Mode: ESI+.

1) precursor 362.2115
86.0965/0.24(C5H12N+) 104.0529/0.22(C4H10NS+) 116.0708/0.03
120.0811/0.03 143.1180/0.03 172.1156/0.41(C9H18NS+)
173.0239/0.05 217.1371/1.00(C10H21N2OS+) 231.1699/0.07(C11H23N2O3+)
245.1317/0.26(C11H21N2O2S+) 262.0508/0.10 362.2090/0.04(C16H32N3O4S+ precursor)
Call: C16H32N3O4S+; most likely C16H31N3O4S as [M+H]+. No structure assigned. Class: Carboxylic acids and derivatives. It comes off at 132 s.

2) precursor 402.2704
86.0966/0.03 87.0442/0.09(C4H7O2+) 89.0598/1.00(C4H9O2+)
103.0754/0.02 131.0703/0.04(C6H11O3+) 133.0860/0.74(C6H13O3+)
147.1017/0.03 175.0971/0.02 177.1123/0.20(C8H17O4+)
191.1281/0.02 221.1389/0.04 259.1194/0.04
283.1743/0.02 287.1136/0.08 327.2025/0.02
385.2437/0.20(C17H37O9+ (loss of NH3))
Call: C17H40NO9+; most likely C17H36O9 as [M+NH4]+. No structure assigned. Class: Organooxygen compounds. It comes off at 132 s.
Structure candidates for C17H36O9 [M+NH4]+, most likely first: COCCOCCOCCOCCOCCOCCOCCOCCO 23%; OCCOCCOCCOCCCOCCOCCOCCOCCO (in silico) 6%; OCCOCCOCCCOCCOCCOCCOCCOCCO (in silico) 3%; not listed 68%

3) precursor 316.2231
86.0966/0.78(C5H12N+) 132.1019/0.05(C6H14NO2+) 157.1337/1.00(C8H17N2O+)
185.1285/0.29(C9H17N2O2+) 245.1860/0.02
Call: C15H30N3O4+; most likely C15H29N3O4 as [M+H]+. No structure assigned. It comes off at 132 s.
Structure candidates for C15H29N3O4 [M+H]+, most likely first: Ala-Ile-Ile, CCC(C)C(NC(=O)C(NC(=O)C(C)N)C(C)CC)C(=O)O 8%; Ala-Ile-Leu, CCC(C)C(NC(=O)C(C)N)C(=O)NC(CC(C)C)C(=O)O 6%; Ala-Leu-Ile, CCC(C)C(NC(=O)C(CC(C)C)NC(=O)C(C)N)C(=O)O 5%; Ala-Leu-Leu, CC(C)CC(NC(=O)C(CC(C)C)NC(=O)C(C)N)C(=O)O 3%; not listed 78%

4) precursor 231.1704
86.0966/1.00(C5H12N+) 111.0802/0.03 127.0864/0.04
132.1020/0.57(C6H14NO2+ (loss of C5H9NO)) 155.1183/0.05(C8H15N2O+ (loss of C3H8O2)) 157.0051/0.03
183.1129/0.49(C9H15N2O2+ (loss of C2H8O)) 185.1627/0.17 231.1704/0.44(C11H23N2O3+ precursor)
Call: Ion formula C11H23N2O3+; adduct and structure open. It comes off at 133 s.

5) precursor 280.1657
86.0965/0.07(C5H12N+) 87.1001/0.02 88.0216/0.23
123.0919/0.07(C7H11N2+) 148.0428/0.28 149.0236/0.04(C8H5O3+)
149.1075/0.02 150.0269/0.04 175.1231/0.69(C11H15N2+)
177.1384/0.01 192.1497/0.47(C11H18N3+ (loss of C3H4O3)) 193.1335/0.13(C11H17N2O+ (loss of C3H5NO2))
196.0653/0.10 234.1370/0.03 234.1601/0.46(C13H20N3O+ (loss of CH2O2))
238.1552/0.42(C12H20N3O2+ (loss of C2H2O)) 245.0819/0.02 262.1565/0.06(C14H20N3O2+ (loss of H2O))
263.0923/0.08 280.1658/1.00(C14H22N3O3+ precursor)
Call: C14H22N3O3+; most likely C14H21N3O3 as [M+H]+. No structure assigned. Class: Carboxylic acids and derivatives. It comes off at 133 s.

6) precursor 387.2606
86.0966/1.00(C5H12N+) 115.0867/0.13(C5H11N2O+) 129.1025/0.03
132.1020/0.44(C6H14NO2+) 143.0816/0.17(C6H11N2O2+) 143.1181/0.06(C7H15N2O+)
157.0979/0.04 157.1337/0.69(C8H17N2O+) 171.1130/0.04(C8H15N2O2+)
171.1491/0.05(C9H19N2O+) 185.1286/0.98(C9H17N2O2+) 199.1452/0.02
203.1392/0.75(C9H19N2O3+) 211.1439/0.06(C11H19N2O2+) 217.1550/0.02
231.1709/0.04 256.1655/0.25(C12H22N3O3+) 270.1809/0.02
274.1756/0.07(C12H24N3O4+) 387.2623/0.05(C18H35N4O5+ precursor)
Call: C18H35N4O5+; most likely C18H34N4O5 as [M+H]+. No structure assigned. Class: Polypeptides. It comes off at 133 s.
Structure candidates for C18H34N4O5 [M+H]+, most likely first: CCC(C)C(N)C(=O)NC(C)C(=O)NC(C)C(=O)NC(C(=O)O)C(C)CC 5%; CC(C)CC(N)C(=O)NC(C)C(=O)NC(C)C(=O)NC(CC(C)C)C(=O)O (in silico) 4%; CC(C)CC(NC(=O)C(C)NC(=O)C(CC(C)C)NC(=O)C(C)N)C(=O)O 4%; not listed 87%

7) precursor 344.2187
86.0603/0.09(C4H8NO+) 86.0966/0.50(C5H12N+) 98.0965/0.03
114.0914/0.02 114.1279/0.16(C7H16N+) 118.0863/0.08(C5H12NO2+)
124.1121/0.02 126.0917/0.03 129.1022/0.08(C6H13N2O+)
142.1228/1.00(C8H16NO+) 153.1389/0.07(C9H17N2+) 170.1173/0.08(C9H16NO2+)
175.1078/0.08(C7H15N2O3+) 181.1337/0.09(C10H17N2O+) 185.1287/0.13(C9H17N2O2+)
199.1442/0.31(C10H19N2O2+) 199.1805/0.17(C11H23N2O+) 209.1284/0.12(C11H17N2O2+)
213.1232/0.05(C10H17N2O3+) 227.1394/0.30(C11H19N2O3+) 227.1743/0.09(C12H23N2O2+)
231.1342/0.47(C10H19N2O4+) 231.1712/0.02 245.1501/0.03
298.2129/0.03 326.2073/0.04(C16H28N3O4+ (loss of H2O)) 344.2188/0.61(C16H30N3O5+ precursor)
Call: Best ion formula, uncertain: C16H30N3O5+. It comes off at 133 s.

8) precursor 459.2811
86.0966/0.08 87.0440/0.07(C4H7O2+) 89.0598/1.00(C4H9O2+)
131.0704/0.03 133.0859/0.54(C6H13O3+) 136.0762/0.02
177.1121/0.13(C8H17O4+) 215.1395/0.03 221.1384/0.02
243.1339/0.03 247.1111/0.06 441.2478/0.03
447.3474/0.03
Call: Best structure, with high confidence: decaethylene glycol, OCCOCCOCCOCCOCCOCCOCCOCCOCCOCCO (C20H42O11, [M+H]+). Class: Organooxygen compounds. It comes off at 135 s.
Structure candidates for C20H42O11 [M+H]+, most likely first: decaethylene glycol, OCCOCCOCCOCCOCCOCCOCCOCCOCCOCCO 90%; not listed 10%

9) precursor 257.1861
86.0966/0.30(C5H12N+) 88.0395/0.03 98.0965/0.14(C6H12N+)
102.0551/0.06(C4H8NO2+) 105.0700/0.02 112.1121/0.14(C7H14N+)
130.1229/0.04 140.1435/0.04 144.1020/1.00(C7H14NO2+)
158.1178/0.83(C8H16NO2+ (loss of C5H9NO)) 186.1489/0.19(C10H20NO2+ (loss of C3H5NO)) 257.1865/0.16(C13H25N2O3+ precursor)
Call: C13H25N2O3+; most likely C13H24N2O3 as [M+H]+. No structure assigned. Class: Carboxylic acids and derivatives. It comes off at 135 s.

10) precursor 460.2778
75.0556/0.11(C2H7N2O+) 86.0602/0.09(C4H8NO+) 86.0966/0.88(C5H12N+)
89.0599/0.05(C4H9O2+) 99.0442/0.08(C5H7O2+) 113.0711/0.15(C5H9N2O+)
131.0817/0.36(C5H11N2O2+) 132.1021/0.31(C6H14NO2+) 141.0658/0.07(C6H9N2O2+)
143.1180/1.00(C7H15N2O+) 153.0656/0.08(C7H9N2O2+) 157.1338/0.07(C8H17N2O+)
159.0766/0.57(C6H11N2O3+) 171.1130/0.42(C8H15N2O2+) 171.1491/0.08(C9H19N2O+)
198.0876/0.33(C8H12N3O3+) 199.1441/0.10(C10H19N2O2+) 200.1473/0.04
215.1391/0.08(C10H19N2O3+) 216.0980/0.15(C8H14N3O4+) 228.1343/0.09(C10H18N3O3+)
233.1497/0.17(C10H21N2O4+) 243.1344/0.09(C11H19N2O4+) 244.1369/0.07
245.1858/0.08(C12H25N2O3+) 254.1493/0.07(C12H20N3O3+) 272.1603/0.62(C12H22N3O4+)
283.1761/0.09 284.1597/0.13(C13H22N3O4+) 290.1711/0.19(C12H24N3O5+)
301.1868/0.18(C13H25N4O4+) 311.1709/0.11(C14H23N4O4+) 329.1819/0.43(C14H25N4O5+)
424.2550/0.09(C20H34N5O5+ (loss of 2 H2O)) 442.2662/0.46(C20H36N5O6+ (loss of H2O)) 460.2781/0.13(C20H38N5O7+ precursor)
Call: C20H38N5O7+; most likely C20H37N5O7 as [M+H]+. No structure assigned. It comes off at 137 s.

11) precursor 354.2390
86.0966/0.03 98.0965/0.15(C6H12N+) 100.1122/0.02
113.0710/0.08(C5H9N2O+) 116.0707/0.18(C5H10NO2+) 120.0809/0.02
138.0220/0.04 152.0379/0.02 154.1591/0.46(C10H20N+)
155.1180/0.04(C8H15N2O+) 161.0745/0.03 166.0865/0.02
195.1495/0.04 196.0275/0.03 211.1806/0.45(C12H23N2O+)
239.1756/0.40(C13H23N2O2+) 241.1548/1.00(C12H21N2O3+) 242.0694/0.03
252.0535/0.02 270.0641/0.04 354.2389/0.24(C18H32N3O4+ precursor)
Call: C18H32N3O4+; most likely C18H31N3O4 as [M+H]+. No structure assigned. Class: Carboxylic acids and derivatives. It comes off at 138 s.

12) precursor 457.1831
118.0651/0.07(C8H8N+) 130.0652/0.33(C9H8N+) 136.0618/1.00(C5H6N5+)
144.0808/0.16(C10H10N+) 172.0757/0.23(C11H10NO+) 178.0724/0.21(C7H8N5O+)
190.0864/0.28(C11H12NO2+) 208.0830/0.21(C8H10N5O2+) 268.1038/0.68(C10H14N5O4+)
340.1256/0.03
Call: C21H25N6O6+; most likely C21H24N6O6 as [M+H]+. No structure assigned. Class: Purine nucleosides. It comes off at 140 s.
Structure candidates for C21H24N6O6 [M+H]+, most likely first: OCC(O)C(Nc1ncnc2c1ncn2C1OC(CO)C(O)C1O)c1c[nH]c2ccccc12 (in silico) 13%; not listed 87%

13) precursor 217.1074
83.0493/0.16(C5H7O+) 85.0649/0.03 89.0234/0.02
89.0598/0.12(C4H9O2+) 101.0598/0.15(C5H9O2+) 111.0441/0.65(C6H7O2+)
113.0598/0.02 127.0755/0.05(C7H11O2+ (loss of C3H6O3)) 129.0547/0.20(C6H9O3+ (loss of C4H8O2))
155.0704/0.99(C8H11O3+ (loss of C2H6O2)) 173.0810/1.00(C8H13O4+ (loss of C2H4O)) 199.0965/0.11(C10H15O4+ (loss of H2O))
217.1073/0.80(C10H17O5+ precursor)
Call: Ion formula C10H17O5+; adduct and structure open. It comes off at 140 s.

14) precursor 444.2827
86.0966/1.00(C5H12N+) 101.0711/0.05(C4H9N2O+) 129.0659/0.32(C5H9N2O2+)
132.1024/0.02 155.0816/0.30(C7H11N2O2+) 157.1337/0.13(C8H17N2O+)
185.1284/0.09(C9H17N2O2+) 197.1288/0.06(C10H17N2O2+) 200.1030/0.74(C8H14N3O3+)
242.1498/0.07(C11H20N3O3+) 245.1861/0.23(C12H25N2O3+) 268.1651/0.07(C13H22N3O3+)
285.1917/0.37(C13H25N4O3+) 313.1865/0.21(C14H25N4O4+) 426.2708/0.03
444.2810/0.03(C20H38N5O6+ precursor)
Call: C20H38N5O6+; most likely C20H37N5O6 as [M+H]+. No structure assigned. It comes off at 141 s.

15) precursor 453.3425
86.0965/0.03(C5H12N+) 96.0810/0.12(C6H10N+) 113.1074/0.04(C6H13N2+)
114.0915/0.24(C6H12NO+) 116.0706/0.04(C5H10NO2+) 120.0809/0.18(C8H10N+)
173.1287/0.08(C8H17N2O2+) 201.1233/0.03(C9H17N2O3+) 209.1651/0.32(C12H21N2O+)
213.1235/0.33(C10H17N2O3+) 226.1912/0.10(C12H24N3O+) 227.1760/0.04(C12H23N2O2+)
228.1596/0.09(C12H22NO3+) 253.1185/0.06(C12H17N2O4+) 322.2488/0.34(C18H32N3O2+)
339.2771/0.03 340.2590/0.05(C18H34N3O3+) 435.3335/0.64(C24H43N4O3+ (loss of H2O))
453.3436/1.00(C24H45N4O4+ precursor)
Call: Ion formula C24H45N4O4+; adduct and structure open. Class: Lactams. It comes off at 142 s.

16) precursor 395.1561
81.0338/0.05(C5H5O+) 99.0441/0.04 117.0547/0.10(C5H9O3+)
136.0759/0.04 147.0917/0.55(C9H11N2+) 159.0918/0.30(C10H11N2+)
173.0712/0.08(C10H9N2O+) 173.1075/0.34(C11H13N2+) 175.0867/0.44(C10H11N2O+)
181.0608/0.06(C8H9N2O3+) 184.0999/0.03 185.1074/0.15(C12H13N2+)
186.1152/0.03 189.1023/0.12(C11H13N2O+) 199.1231/0.05(C13H15N2+)
203.1180/0.06(C12H15N2O+) 217.0975/0.22(C12H13N2O2+) 218.0927/0.13(C11H12N3O2+)
219.0767/0.27(C11H11N2O3+) 227.1187/0.04 235.1079/0.19(C12H15N2O3+)
236.1468/0.03 245.1288/0.09(C14H17N2O2+) 247.1442/0.14(C14H19N2O2+)
252.1342/0.18(C12H18N3O3+) 263.1387/0.10(C14H19N2O3+) 273.1231/0.04(C15H17N2O3+)
280.1290/0.08(C13H18N3O4+) 291.1336/0.62(C15H19N2O4+) 317.1132/0.05(C16H17N2O5+ (loss of CH6N2O2))
334.1400/0.06(C16H20N3O5+ (loss of CH3NO2)) 335.1235/1.00(C16H19N2O6+ (loss of CH4N2O)) 352.1505/0.42(C16H22N3O6+ (loss of HNCO))
353.1350/0.03 378.1299/0.88(C17H20N3O7+ (loss of NH3)) 395.1576/0.05(C17H23N4O7+ precursor)
Call: Ion formula C17H23N4O7+; adduct and structure open. It comes off at 142 s.

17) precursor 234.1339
83.0494/0.03 89.0598/0.03 101.0597/0.04
111.0441/0.19(C6H7O2+) 129.0547/0.06(C6H9O3+) 155.0704/0.27(C8H11O3+ (loss of C2H9NO2))
173.0810/0.44(C8H13O4+ (loss of C2H7NO)) 199.0966/0.07(C10H15O4+ (loss of H2O + NH3)) 217.1073/1.00(C10H17O5+ (loss of NH3))
Call: Ion formula C10H20NO5+; adduct and structure open. It comes off at 142 s.

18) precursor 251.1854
99.0806/0.05(C6H11O+) 115.0754/0.03 117.0911/1.00(C6H13O2+)
135.1017/0.04(C6H15O3+) 175.1329/0.16(C9H19O3+ (loss of C3H8O2)) 177.0912/0.03
193.0836/0.14 193.1427/0.03 251.1846/0.19(C12H27O5+ precursor)
Call: C12H27O5+; most likely C12H26O5 as [M+H]+. No structure assigned. Class: Organooxygen compounds. It comes off at 143 s.
Structure candidates for C12H26O5 [M+H]+, most likely first: CC(O)COCC(C)OC(C)COCC(C)O 29%; Tetrapropylene glycol, CC(O)COC(C)COC(C)COC(C)CO 18%; CC(O)COC(C)COCC(C)OCC(C)O 17%; 1-[2-[2-(2-hydroxypropoxy)propoxy]propoxy]propan-2-ol, CC(O)COCC(C)OCC(C)OCC(C)O 9%; 3-[3-[3-(3-hydroxypropoxy)propoxy]propoxy]propan-1-ol, OCCCOCCCOCCCOCCCO 9%; not listed 18%

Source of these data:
Sample origin: Amycolatopsis
MS platform: Q-Exactive
Study design: Non-targeted MS/MS profiling of extracts from Amycolatopsis cell cultures, with blank runs included.
Preparation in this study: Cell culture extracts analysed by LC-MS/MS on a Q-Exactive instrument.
Material: cell culture extract
Method: Q-Exactive LC-MS/MS
Study: Amycolatopsis Extracts
